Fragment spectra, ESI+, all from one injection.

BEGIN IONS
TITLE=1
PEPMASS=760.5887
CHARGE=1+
102.1230 9
104.1052 11
157.1171 10
184.0729 100 C5H15NO4P+
185.0984 9
201.1195 9
239.1450 8 C17H19O+
311.1360 11
372.8259 8
497.3346 9
620.5846 10
661.6085 9
688.3817 9
692.3669 10
END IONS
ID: Level 3: PC 34:1 | C42H82NO8P | [M+H]+. It comes off at 7.6 min.

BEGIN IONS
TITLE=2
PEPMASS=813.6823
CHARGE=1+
95.0872 10
115.9615 8
167.9832 13
184.0734 100 C5H15NO4P+
185.0786 14
186.0735 10
207.9998 7 C5H7NO6P+
295.2935 8
320.1086 9
331.2144 7
422.3851 9
567.7772 8
675.6452 7
714.6221 7 C42H85NO5P+
END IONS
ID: [M+H]+ of SM 42:2;O2, C47H93N2O6P (rule-based lipid annotation). Only the total of carbons and double bonds is known. It comes off at 7.7 min.

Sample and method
Acquired on: maXis
Study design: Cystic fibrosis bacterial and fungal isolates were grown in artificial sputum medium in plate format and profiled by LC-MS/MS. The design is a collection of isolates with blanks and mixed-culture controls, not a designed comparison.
Run type: blank
Data set: CF Strains ASM Media
Tags: Cystic Fibrosis, isolates, pathogen
